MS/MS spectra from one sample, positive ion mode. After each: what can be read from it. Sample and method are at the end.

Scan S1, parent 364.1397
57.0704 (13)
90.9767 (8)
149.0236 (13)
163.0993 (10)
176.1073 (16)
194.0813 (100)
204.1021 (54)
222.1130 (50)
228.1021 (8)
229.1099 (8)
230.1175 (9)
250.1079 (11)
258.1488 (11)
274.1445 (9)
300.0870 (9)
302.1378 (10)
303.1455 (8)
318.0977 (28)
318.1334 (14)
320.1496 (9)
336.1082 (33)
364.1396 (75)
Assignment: The ion is C18H22NO7+. Estimated probability 0.97. Retention 3.4 min.
Peak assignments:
  m/z 364.1396 precursor
  m/z 336.1082 C16H18NO7+ loss of C2H4
  m/z 320.1496 C17H22NO5+ loss of CO2
  m/z 318.1334 C17H20NO5+ loss of CH2O2
  m/z 318.0977 C16H16NO6+ loss of C2H6O
  m/z 300.0870 C16H14NO5+ loss of C2H8O2
  m/z 274.1445 C16H20NO3+ loss of C2H2O4
  m/z 258.1488 C16H20NO2+
  m/z 250.1079 C13H16NO4+
  m/z 230.1175 C14H16NO2+
  m/z 228.1021 C14H14NO2+
  m/z 222.1130 C12H16NO3+
  m/z 204.1021 C12H14NO2+
  m/z 194.0813 C10H12NO3+
  m/z 176.1073 C11H14NO+
  m/z 149.0236 C8H5O3+
  m/z 57.0704 C4H9+

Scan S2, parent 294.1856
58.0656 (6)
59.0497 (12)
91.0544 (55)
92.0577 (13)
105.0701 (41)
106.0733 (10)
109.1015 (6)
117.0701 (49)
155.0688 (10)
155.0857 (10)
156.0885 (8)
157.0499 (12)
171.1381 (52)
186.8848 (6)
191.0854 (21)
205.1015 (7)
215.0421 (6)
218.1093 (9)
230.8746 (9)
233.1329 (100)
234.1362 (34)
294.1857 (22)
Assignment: The ion is C20H24NO+. Likely class: Dibenzocycloheptenes. Estimated probability 1.00. Retention 3.7 min.
Peak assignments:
  m/z 294.1857 precursor
  m/z 233.1329 C18H17+ loss of C2H7NO
  m/z 205.1015 C16H13+ loss of C4H11NO
  m/z 191.0854 C15H11+
  m/z 155.0857 C12H11+
  m/z 117.0701 C9H9+
  m/z 109.1015 C8H13+
  m/z 105.0701 C8H9+
  m/z 91.0544 C7H7+
  m/z 59.0497 C3H7O+
  m/z 58.0656 C3H8N+

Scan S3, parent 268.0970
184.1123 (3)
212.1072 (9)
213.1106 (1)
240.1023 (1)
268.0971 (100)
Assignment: The ion is C16H14NO3+. Likely class: Coumarins and derivatives. Estimated probability 0.99. Retention 4.5 min.
Peak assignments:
  m/z 268.0971 precursor
  m/z 240.1023 C15H14NO2+ loss of CO
  m/z 212.1072 C14H14NO+ loss of C2O2
  m/z 184.1123 C13H14N+ loss of C3O3
Possible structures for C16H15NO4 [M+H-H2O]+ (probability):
  Coumarin 343, O=C(O)c1cc2cc3c4c(c2oc1=O)CCCN4CCC3: 0.30
  other: 0.70

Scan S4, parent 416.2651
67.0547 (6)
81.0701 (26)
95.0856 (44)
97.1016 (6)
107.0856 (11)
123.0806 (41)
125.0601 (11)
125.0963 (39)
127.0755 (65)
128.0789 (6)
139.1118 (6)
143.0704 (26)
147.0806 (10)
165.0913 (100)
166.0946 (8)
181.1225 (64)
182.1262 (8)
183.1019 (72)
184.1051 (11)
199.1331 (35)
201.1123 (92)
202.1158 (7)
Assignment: 2-[5-[2-[2-[5-(2-oxopropyl)oxolan-2-yl]propanoyloxy]butyl]oxolan-2-yl]propanoic acid, C21H34O7, [M+NH4]+, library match (level 2). SMILES CCC(CC1CCC(C(C)C(=O)O)O1)OC(=O)C(C)C1CCC(CC(C)=O)O1. (Organic acids and derivatives / Carboxylic acids and derivatives). Retention 4.3 min.
Peak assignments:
  m/z 201.1123 C10H17O4+ (piece *OC(=O)C(C)C1CCC(CC(C)=O)O1)
  m/z 199.1331 C11H19O3+ (piece *C(CC)CC1CCC(C(C)C(=O)O)O1)
  m/z 183.1019 C10H15O3+ (piece *C(=O)C(C)C1CCC(CC(C)=O)O1)
  m/z 181.1225 C11H17O2+
  m/z 165.0913 C10H13O2+
  m/z 147.0806 C10H11O+
  m/z 143.0704 C7H11O3+ (piece *C1CCC(C(C)C(=O)O)O1)
  m/z 139.1118 C9H15O+
  m/z 127.0755 C7H11O2+ (piece *C1CCC(CC(C)=O)O1)
  m/z 125.0963 C8H13O+
  m/z 125.0601 C7H9O2+
  m/z 123.0806 C8H11O+
  m/z 107.0856 C8H11+
  m/z 97.1016 C7H13+
  m/z 95.0856 C7H11+
  m/z 81.0701 C6H9+
  m/z 67.0547 C5H7+

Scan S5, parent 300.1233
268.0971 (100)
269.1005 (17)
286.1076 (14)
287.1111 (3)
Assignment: C17H18NO4+; most likely C17H17NO4 as [M+H]+. No structure assigned. Likely class: Coumarins and derivatives. Estimated probability 0.99. Retention 4.2 min.
Peak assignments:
  m/z 286.1076 C16H16NO4+ loss of CH2
  m/z 268.0971 C16H14NO3+ loss of CH4O
Possible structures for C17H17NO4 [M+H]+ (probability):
  COC(=O)c1cc2cc3c4c(c2oc1=O)CCCN4CCC3 (in silico): 0.20
  other: 0.80

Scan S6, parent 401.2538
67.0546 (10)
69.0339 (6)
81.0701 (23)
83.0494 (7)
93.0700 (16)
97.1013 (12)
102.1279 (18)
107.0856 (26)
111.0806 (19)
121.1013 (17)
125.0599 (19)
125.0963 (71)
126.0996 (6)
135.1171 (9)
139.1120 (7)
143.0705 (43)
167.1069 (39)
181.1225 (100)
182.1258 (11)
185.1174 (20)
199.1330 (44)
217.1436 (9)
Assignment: C21H37O7+; most likely C21H36O7 as [M+H]+. No structure assigned. Likely class: Carboxylic acids and derivatives. Estimated probability 0.99. Retention 4.2 min.
Peak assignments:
  m/z 217.1436 C11H21O4+
  m/z 199.1330 C11H19O3+
  m/z 185.1174 C10H17O3+
  m/z 181.1225 C11H17O2+
  m/z 167.1069 C10H15O2+
  m/z 143.0705 C7H11O3+
  m/z 139.1120 C9H15O+
  m/z 135.1171 C10H15+
  m/z 125.0963 C8H13O+
  m/z 125.0599 C7H9O2+
  m/z 121.1013 C9H13+
  m/z 111.0806 C7H11O+
  m/z 107.0856 C8H11+
  m/z 97.1013 C7H13+
  m/z 93.0700 C7H9+
  m/z 83.0494 C5H7O+
  m/z 81.0701 C6H9+
  m/z 69.0339 C4H5O+
  m/z 67.0546 C5H7+
Possible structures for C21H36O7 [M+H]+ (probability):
  Bonactin, CCC(O)CC1CCC(C(C)C(=O)OC(C)CC2CCC(C(C)C(=O)O)O2)O1: 0.47
  Feigrisolide C, CCC(O)CC1CCC(O)C(C)C(=O)OC(C)CC2CCC(O2)C(C)C(=O)O1: 0.16
  homononactyl nonactate, CCC(CC1CCC(C(C)C(=O)O)O1)OC(=O)C(C)C1CCC(CC(C)O)O1: 0.11
  other: 0.26

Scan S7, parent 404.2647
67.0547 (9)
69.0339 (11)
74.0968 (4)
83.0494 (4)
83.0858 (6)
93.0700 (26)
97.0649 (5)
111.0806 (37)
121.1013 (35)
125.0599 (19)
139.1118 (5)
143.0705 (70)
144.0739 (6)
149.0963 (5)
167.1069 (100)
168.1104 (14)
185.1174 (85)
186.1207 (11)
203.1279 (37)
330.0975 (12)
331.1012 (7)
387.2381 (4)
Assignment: Level 2: 2-[5-[2-[2-[5-(2-hydroxypropyl)oxolan-2-yl]propanoyloxy]propyl]oxolan-2-yl]propanoic acid | C20H34O7 | [M+NH4]+ | CC(O)CC1CCC(C(C)C(=O)OC(C)CC2CCC(C(C)C(=O)O)O2)O1. Class: Organic acids and derivatives / Carboxylic acids and derivatives. Retention 3.9 min.
Peak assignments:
  m/z 387.2381 C20H35O7+ loss of NH3
  m/z 203.1279 C10H19O4+
  m/z 185.1174 C10H17O3+
  m/z 167.1069 C10H15O2+
  m/z 149.0963 C10H13O+
  m/z 143.0705 C7H11O3+ (piece *C1CCC(C(C)C(=O)O)O1)
  m/z 139.1118 C9H15O+
  m/z 125.0599 C7H9O2+
  m/z 121.1013 C9H13+
  m/z 111.0806 C7H11O+
  m/z 97.0649 C6H9O+
  m/z 93.0700 C7H9+
  m/z 83.0858 C6H11+
  m/z 83.0494 C5H7O+

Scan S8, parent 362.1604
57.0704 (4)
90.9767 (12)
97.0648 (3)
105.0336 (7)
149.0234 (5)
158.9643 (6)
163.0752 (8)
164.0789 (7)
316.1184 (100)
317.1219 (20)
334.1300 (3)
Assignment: C19H24NO6+; most likely C19H23NO6 as [M+H]+. No structure assigned. Estimated probability 0.91. Retention 3.0 min.
Peak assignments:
  m/z 316.1184 C17H18NO5+ loss of C2H6O
  m/z 163.0752 C10H11O2+
  m/z 149.0234 C8H5O3+
  m/z 105.0336 C7H5O+
  m/z 57.0704 C4H9+

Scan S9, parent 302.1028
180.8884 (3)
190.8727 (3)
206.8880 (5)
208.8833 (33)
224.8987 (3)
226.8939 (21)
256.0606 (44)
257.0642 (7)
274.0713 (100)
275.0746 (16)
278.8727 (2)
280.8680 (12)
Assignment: C16H16NO5+; most likely C16H15NO5 as [M+H]+. No structure assigned. Estimated probability 0.92. Retention 4.0 min.
Peak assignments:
  m/z 274.0713 C14H12NO5+ loss of C2H4
  m/z 256.0606 C14H10NO4+ loss of C2H6O
Possible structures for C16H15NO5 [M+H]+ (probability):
  CCOC(=O)c1cn2c3c(cc(OC)cc3c1=O)C(=O)CC2: 0.13
  CCOC(=O)c1cn2c(cc1=O)-c1cc(O)c(O)cc1CC2: 0.12
  other: 0.75

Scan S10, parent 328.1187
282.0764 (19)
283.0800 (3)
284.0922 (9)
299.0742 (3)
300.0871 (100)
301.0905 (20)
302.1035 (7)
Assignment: C18H18NO5+; most likely C18H17NO5 as [M+H]+. No structure assigned. Estimated probability 0.93. Retention 3.7 min.
Peak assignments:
  m/z 302.1035 C16H16NO5+ loss of C2H2
  m/z 300.0871 C16H14NO5+ loss of C2H4
  m/z 284.0922 C16H14NO4+ loss of C2H4O
  m/z 282.0764 C16H12NO4+ loss of C2H6O

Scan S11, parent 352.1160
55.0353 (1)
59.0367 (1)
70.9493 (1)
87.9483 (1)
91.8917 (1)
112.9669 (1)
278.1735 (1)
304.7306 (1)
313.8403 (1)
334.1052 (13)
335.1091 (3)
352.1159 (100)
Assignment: C18H19NNaO5+; most likely C18H19NO5 as [M+Na]+. No structure assigned. This ion alone may not settle the call. Estimated probability 0.92. Retention 3.8 min.
Peak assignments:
  m/z 352.1159 precursor
  m/z 334.1052 C18H17NNaO4+ loss of H2O

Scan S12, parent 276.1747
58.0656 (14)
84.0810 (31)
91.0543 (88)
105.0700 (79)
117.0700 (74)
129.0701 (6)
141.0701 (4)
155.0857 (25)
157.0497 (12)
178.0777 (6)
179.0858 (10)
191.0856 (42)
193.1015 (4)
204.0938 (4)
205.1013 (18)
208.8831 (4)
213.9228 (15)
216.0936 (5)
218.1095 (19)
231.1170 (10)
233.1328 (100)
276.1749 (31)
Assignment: C20H22N+; most likely C20H21N as [M+H]+. No structure assigned. Likely class: Dibenzocycloheptenes. Estimated probability 0.79. Retention 3.6 min.
Peak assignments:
  m/z 276.1749 precursor
  m/z 233.1328 C18H17+ loss of C2H5N
  m/z 231.1170 C18H15+ loss of C2H7N
  m/z 218.1095 C17H14+•
  m/z 205.1013 C16H13+ loss of C4H9N
  m/z 191.0856 C15H11+ loss of C5H11N
  m/z 179.0858 C14H11+ loss of C6H11N
  m/z 155.0857 C12H11+
  m/z 141.0701 C11H9+
  m/z 129.0701 C10H9+
  m/z 117.0700 C9H9+
  m/z 105.0700 C8H9+
  m/z 91.0543 C7H7+
  m/z 84.0810 C5H10N+
  m/z 58.0656 C3H8N+

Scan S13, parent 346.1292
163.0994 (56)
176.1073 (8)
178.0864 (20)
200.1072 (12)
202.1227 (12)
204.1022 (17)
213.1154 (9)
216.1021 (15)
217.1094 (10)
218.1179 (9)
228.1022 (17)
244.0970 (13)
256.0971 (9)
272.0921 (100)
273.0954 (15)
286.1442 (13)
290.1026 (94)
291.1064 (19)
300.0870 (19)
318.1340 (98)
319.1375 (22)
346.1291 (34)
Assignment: The ion is C18H20NO6+. Estimated probability 0.99. Retention 3.4 min.
Peak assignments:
  m/z 346.1291 precursor
  m/z 318.1340 C17H20NO5+ loss of CO
  m/z 300.0870 C16H14NO5+ loss of C2H6O
  m/z 290.1026 C15H16NO5+ loss of C3H4O
  m/z 272.0921 C15H14NO4+ loss of C3H6O2
  m/z 256.0971 C15H14NO3+ loss of C3H6O3
  m/z 244.0970 C14H14NO3+
  m/z 228.1022 C14H14NO2+
  m/z 218.1179 C13H16NO2+
  m/z 216.1021 C13H14NO2+
  m/z 204.1022 C12H14NO2+
  m/z 202.1227 C13H16NO+
  m/z 200.1072 C13H14NO+
  m/z 178.0864 C10H12NO2+
  m/z 176.1073 C11H14NO+
  m/z 163.0994 C10H13NO+•

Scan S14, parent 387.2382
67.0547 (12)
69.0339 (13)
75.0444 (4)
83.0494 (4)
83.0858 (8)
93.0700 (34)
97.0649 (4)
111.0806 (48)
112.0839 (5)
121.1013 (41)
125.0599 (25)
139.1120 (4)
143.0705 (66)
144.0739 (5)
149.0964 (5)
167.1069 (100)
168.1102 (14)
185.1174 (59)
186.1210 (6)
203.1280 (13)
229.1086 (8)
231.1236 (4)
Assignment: Neutral formula C20H34O7 ([M+H]+); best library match 2-[5-[2-[2-[5-(2-hydroxypropyl)oxolan-2-yl]propanoyloxy]propyl]oxolan-2-yl]propanoic acid, SMILES CC(O)CC1CCC(C(C)C(=O)OC(C)CC2CCC(C(C)C(=O)O)O2)O1. Stereochemistry is not determined. Compound class: Carboxylic acids and derivatives. Retention 3.9 min.
Peak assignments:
  m/z 203.1280 C10H19O4+
  m/z 185.1174 C10H17O3+
  m/z 167.1069 C10H15O2+
  m/z 149.0964 C10H13O+
  m/z 143.0705 C7H11O3+ (piece *C1CCC(C(C)C(=O)O)O1)
  m/z 139.1120 C9H15O+
  m/z 125.0599 C7H9O2+
  m/z 121.1013 C9H13+
  m/z 111.0806 C7H11O+
  m/z 97.0649 C6H9O+
  m/z 93.0700 C7H9+
  m/z 83.0858 C6H11+
  m/z 83.0494 C5H7O+
  m/z 75.0444 C3H7O2+
  m/z 69.0339 C4H5O+
  m/z 67.0547 C5H7+

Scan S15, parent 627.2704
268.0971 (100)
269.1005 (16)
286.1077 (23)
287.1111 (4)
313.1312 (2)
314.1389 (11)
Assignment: The ion is C36H39N2O8+. Likely class: Coumarins and derivatives. Estimated probability 0.99. Retention 4.5 min.
Peak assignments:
  m/z 314.1389 C18H20NO4+
  m/z 286.1077 C16H16NO4+
  m/z 268.0971 C16H14NO3+
Possible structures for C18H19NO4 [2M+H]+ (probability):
  Coumarin 314, CCOC(=O)c1cc2cc3c4c(c2oc1=O)CCCN4CCC3: 0.30
  other: 0.70

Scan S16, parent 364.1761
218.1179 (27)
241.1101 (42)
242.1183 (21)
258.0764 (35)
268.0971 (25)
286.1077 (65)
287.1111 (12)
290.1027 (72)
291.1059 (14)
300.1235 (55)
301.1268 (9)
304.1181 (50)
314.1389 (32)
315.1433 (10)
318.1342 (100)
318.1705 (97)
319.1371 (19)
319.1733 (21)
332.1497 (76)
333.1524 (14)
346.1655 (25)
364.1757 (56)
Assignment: C19H26NO6+; most likely C19H25NO6 as [M+H]+. No structure assigned. Estimated probability 0.98. Retention 3.4 min.
Peak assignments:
  m/z 364.1757 precursor
  m/z 346.1655 C19H24NO5+ loss of H2O
  m/z 332.1497 C18H22NO5+ loss of CH4O
  m/z 318.1705 C18H24NO4+ loss of CH2O2
  m/z 318.1342 C17H20NO5+ loss of C2H6O
  m/z 314.1389 C18H20NO4+ loss of CH6O2
  m/z 304.1181 C16H18NO5+ loss of C3H8O
  m/z 300.1235 C17H18NO4+ loss of C2H8O2
  m/z 290.1027 C15H16NO5+ loss of C4H10O
  m/z 286.1077 C16H16NO4+ loss of C3H10O2
  m/z 268.0971 C16H14NO3+ loss of C3H12O3
  m/z 242.1183 C15H16NO2+
  m/z 241.1101 C15H15NO2+•
  m/z 218.1179 C13H16NO2+

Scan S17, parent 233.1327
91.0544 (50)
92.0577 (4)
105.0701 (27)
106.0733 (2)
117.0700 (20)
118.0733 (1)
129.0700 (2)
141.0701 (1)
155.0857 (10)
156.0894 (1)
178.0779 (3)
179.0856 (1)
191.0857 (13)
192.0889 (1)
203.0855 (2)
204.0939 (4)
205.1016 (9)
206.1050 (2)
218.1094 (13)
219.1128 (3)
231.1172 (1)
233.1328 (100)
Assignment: The ion is C18H17+. Estimated probability 1.00. Retention 3.6 min.
Peak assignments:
  m/z 233.1328 precursor
  m/z 218.1094 C17H14+•
  m/z 205.1016 C16H13+ loss of C2H4
  m/z 203.0855 C16H11+ loss of C2H6
  m/z 191.0857 C15H11+ loss of C3H6
  m/z 155.0857 C12H11+ loss of C6H6
  m/z 129.0700 C10H9+
  m/z 117.0700 C9H9+
  m/z 105.0701 C8H9+
  m/z 91.0544 C7H7+

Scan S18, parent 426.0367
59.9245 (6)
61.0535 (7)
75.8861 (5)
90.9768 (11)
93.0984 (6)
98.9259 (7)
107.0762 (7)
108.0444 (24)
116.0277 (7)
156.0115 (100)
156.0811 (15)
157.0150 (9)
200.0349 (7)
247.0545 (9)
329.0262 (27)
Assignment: C15H16N5O4S3+; most likely C15H15N5O4S3 as [M+H]+. No structure assigned. Likely class: Benzene and substituted derivatives. Estimated probability 0.95. Retention 3.3 min.
Peak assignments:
  m/z 329.0262 C10H11N5O4S2+•
  m/z 247.0545 C12H11N2O2S+
  m/z 200.0349 C11H6NO3+
  m/z 156.0811 C11H10N+
  m/z 156.0115 C6H6NO2S+
  m/z 116.0277 C3H6N3S+
  m/z 108.0444 C6H6NO+
Possible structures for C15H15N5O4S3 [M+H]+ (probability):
  Cc1nnc(NS(=O)(=O)c2ccc(NS(=O)(=O)c3ccc(N)cc3)cc2)s1 (in silico): 0.22
  other: 0.78

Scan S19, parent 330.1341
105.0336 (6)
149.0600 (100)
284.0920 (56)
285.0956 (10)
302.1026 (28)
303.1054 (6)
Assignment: C18H20NO5+; most likely C18H19NO5 as [M+H]+. No structure assigned. Estimated probability 0.99. Retention 3.4 min.
Peak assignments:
  m/z 302.1026 C16H16NO5+ loss of C2H4
  m/z 284.0920 C16H14NO4+ loss of C2H6O
  m/z 149.0600 C9H9O2+
  m/z 105.0336 C7H5O+

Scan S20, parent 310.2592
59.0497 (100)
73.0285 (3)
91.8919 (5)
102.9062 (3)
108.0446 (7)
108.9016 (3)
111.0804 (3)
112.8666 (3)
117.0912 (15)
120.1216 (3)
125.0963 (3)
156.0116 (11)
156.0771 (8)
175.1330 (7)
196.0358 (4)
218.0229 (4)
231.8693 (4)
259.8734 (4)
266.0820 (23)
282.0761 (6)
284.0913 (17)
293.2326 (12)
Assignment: C15H36NO5+; most likely C15H32O5 as [M+NH4]+. No structure assigned. Likely class: Organooxygen compounds. Estimated probability 0.93. Retention 3.8 min.
Peak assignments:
  m/z 293.2326 C15H33O5+ loss of NH3
  m/z 117.0912 C6H13O2+
  m/z 59.0497 C3H7O+
Possible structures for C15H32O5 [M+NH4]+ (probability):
  CC(O)COC(C)COC(C)COC(C)COC(C)C: 0.26
  2-[2-[2-(2-propoxypropoxy)propoxy]propoxy]propan-1-ol, CCCOC(C)COC(C)COC(C)COC(C)CO (in silico): 0.08
  CCCOCC(C)OCC(C)OCC(C)OCC(C)O: 0.07
  CC(C)OC(C)COC(C)COC(C)COC(C)CO: 0.05
  other: 0.54

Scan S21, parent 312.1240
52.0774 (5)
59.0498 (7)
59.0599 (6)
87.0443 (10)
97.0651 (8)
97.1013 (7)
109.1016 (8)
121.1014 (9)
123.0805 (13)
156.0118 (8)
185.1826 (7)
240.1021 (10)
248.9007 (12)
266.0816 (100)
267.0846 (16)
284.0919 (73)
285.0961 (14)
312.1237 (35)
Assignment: C18H18NO4+; most likely C18H17NO4 as [M+H]+. No structure assigned. Estimated probability 0.92. Retention 3.9 min.
Peak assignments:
  m/z 312.1237 precursor
  m/z 284.0919 C16H14NO4+ loss of C2H4
  m/z 266.0816 C16H12NO3+ loss of C2H6O
  m/z 240.1021 C15H14NO2+ loss of C3H4O2
  m/z 123.0805 C8H11O+
  m/z 121.1014 C9H13+
  m/z 109.1016 C8H13+
  m/z 97.0651 C6H9O+
  m/z 87.0443 C4H7O2+
  m/z 59.0498 C3H7O+

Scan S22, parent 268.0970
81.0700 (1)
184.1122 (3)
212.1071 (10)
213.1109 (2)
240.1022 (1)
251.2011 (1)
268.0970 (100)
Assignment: The ion is C16H14NO3+. Likely class: Coumarins and derivatives. Estimated probability 0.99. Retention 4.1 min.
Peak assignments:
  m/z 268.0970 precursor
  m/z 240.1022 C15H14NO2+ loss of CO
  m/z 212.1071 C14H14NO+ loss of C2O2
  m/z 184.1122 C13H14N+ loss of C3O3
  m/z 81.0700 C6H9+
Possible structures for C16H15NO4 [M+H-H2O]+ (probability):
  Coumarin 343, O=C(O)c1cc2cc3c4c(c2oc1=O)CCCN4CCC3: 0.30
  other: 0.70

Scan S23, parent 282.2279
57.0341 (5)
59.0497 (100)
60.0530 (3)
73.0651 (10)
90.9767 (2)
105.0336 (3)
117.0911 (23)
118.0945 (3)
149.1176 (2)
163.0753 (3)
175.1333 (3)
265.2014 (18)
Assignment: C13H32NO5+; most likely C13H28O5 as [M+NH4]+. No structure assigned. Likely class: Organooxygen compounds. Estimated probability 0.98. Retention 3.0 min.
Peak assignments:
  m/z 265.2014 C13H29O5+ loss of NH3
  m/z 117.0911 C6H13O2+
  m/z 73.0651 C4H9O+
  m/z 59.0497 C3H7O+
  m/z 57.0341 C3H5O+
Possible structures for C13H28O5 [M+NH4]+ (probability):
  3-[3-[3-(3-methoxypropoxy)propoxy]propoxy]propan-1-ol, COCCCOCCCOCCCOCCCO: 0.10
  COCC(C)OCC(C)OCC(C)OCC(C)O: 0.06
  other: 0.84

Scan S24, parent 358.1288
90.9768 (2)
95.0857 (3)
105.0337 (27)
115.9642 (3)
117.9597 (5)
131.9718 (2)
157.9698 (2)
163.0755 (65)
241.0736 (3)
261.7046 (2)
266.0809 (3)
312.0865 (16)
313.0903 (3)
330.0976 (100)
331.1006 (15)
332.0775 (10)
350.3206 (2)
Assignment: C19H20NO6+; most likely C19H19NO6 as [M+H]+. No structure assigned. Estimated probability 0.70. Retention 3.8 min.
Peak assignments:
  m/z 330.0976 C17H16NO6+ loss of C2H4
  m/z 312.0865 C17H14NO5+ loss of C2H6O
  m/z 163.0755 C10H11O2+
  m/z 105.0337 C7H5O+

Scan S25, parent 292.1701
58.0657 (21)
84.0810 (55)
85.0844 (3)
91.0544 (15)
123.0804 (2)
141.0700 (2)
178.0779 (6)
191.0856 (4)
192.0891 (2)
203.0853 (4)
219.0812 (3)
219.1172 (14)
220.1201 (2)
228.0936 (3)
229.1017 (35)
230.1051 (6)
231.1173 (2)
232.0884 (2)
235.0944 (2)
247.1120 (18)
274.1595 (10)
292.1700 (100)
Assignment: C20H22NO+; most likely C20H21NO as [M+H]+. No structure assigned. Likely class: Dibenzocycloheptenes. Estimated probability 0.91. Retention 3.1 min.
Peak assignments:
  m/z 292.1700 precursor
  m/z 274.1595 C20H20N+ loss of H2O
  m/z 247.1120 C18H15O+ loss of C2H7N
  m/z 229.1017 C18H13+ loss of C2H9NO
  m/z 219.1172 C17H15+ loss of C3H7NO
  m/z 219.0812 C16H11O+ loss of C4H11N
  m/z 203.0853 C16H11+ loss of C4H11NO
  m/z 191.0856 C15H11+
  m/z 178.0779 C14H10+•
  m/z 91.0544 C7H7+
  m/z 84.0810 C5H10N+
  m/z 58.0657 C3H8N+
Possible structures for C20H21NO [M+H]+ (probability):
  CN(C)CCC=C1c2ccccc2C2OC2c2ccccc21: 0.24
  CN(C)CCC=C1c2ccccc2CC(=O)c2ccccc21 (in silico): 0.14
  other: 0.62

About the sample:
Instrument: Q Exactive
Method: C18 positive mode DDA Q Exactive
Run type: pooled QC
Dataset: Maternal Infant Mouse Antibiotics
